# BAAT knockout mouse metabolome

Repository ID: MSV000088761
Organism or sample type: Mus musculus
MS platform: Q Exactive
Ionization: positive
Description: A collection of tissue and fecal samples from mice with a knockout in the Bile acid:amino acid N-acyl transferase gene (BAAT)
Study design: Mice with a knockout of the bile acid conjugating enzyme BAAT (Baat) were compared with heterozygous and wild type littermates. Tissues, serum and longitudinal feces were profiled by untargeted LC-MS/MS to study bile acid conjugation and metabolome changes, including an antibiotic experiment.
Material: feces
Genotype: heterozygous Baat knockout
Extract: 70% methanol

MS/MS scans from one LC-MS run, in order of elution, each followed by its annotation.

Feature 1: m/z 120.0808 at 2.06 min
65.039,1.0|74.060,0.8|92.049,2.2 C6H6N+|93.070,10.4 C7H9+|95.049,2.3|97.007,1.7|103.054,33.5 C8H7+|120.081,100.0 precursor
-> Composition C8H10N+; not identified further. (p = 1.00)

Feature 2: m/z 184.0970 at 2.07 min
54.074,4.7|67.054,15.8 C5H7+|70.065,13.9 C4H8N+|72.081,6.3 C4H10N+|81.070,10.6 C6H9+|84.044,6.2 C4H6NO+|86.097,7.0 C5H12N+|90.086,6.2|95.049,21.7 C6H7O+|96.044,7.6 C5H6NO+|96.081,13.7 C6H10N+|98.060,7.8 C5H8NO+|113.964,17.2|114.055,8.6 C5H8NO2+|124.076,64.9 C7H10NO+|132.976,6.4|138.091,8.7 C8H12NO+|142.050,24.4 C6H8NO3+|166.086,15.3 C9H12NO2+|184.097,100.0 precursor
-> Composition C9H14NO3+; not identified further. (p = 0.98)

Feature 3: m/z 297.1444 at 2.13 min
55.055,2.6|60.044,1.9|69.070,4.2 C5H9+|72.044,1.5|81.070,2.4|84.081,6.7 C5H10N+|86.096,5.1 C5H12N+|91.058,2.2|126.055,23.5 C6H8NO2+|129.991,1.5|138.055,3.1 C7H8NO2+|164.071,8.3 C9H10NO2+|178.875,1.4|192.102,67.8 C11H14NO2+|192.141,1.8|194.118,13.1 C11H16NO2+|210.112,15.1 C11H16NO3+|211.144,3.1 C11H19N2O2+|213.272,2.0|253.153,1.6|255.133,9.0 C12H19N2O4+|266.998,2.1|279.134,2.5|297.144,100.0 precursor
-> C14H21N2O5+; most likely C14H20N2O5 as [M+H]+. No structure assigned. Class: Carboxylic acids and derivatives. (p = 0.98).
Chance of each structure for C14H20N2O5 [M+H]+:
CC(=O)NC(CCCCn1cc(O)c(=O)cc1C)C(=O)O (in silico) (0.07)
CC(=O)NC(CCCCn1ccc(=O)c(O)c1C)C(=O)O (in silico) (0.05)
CC(=O)NC(CCCCNCC(=O)c1ccco1)C(=O)O (in silico) (0.04)
not listed (0.84)
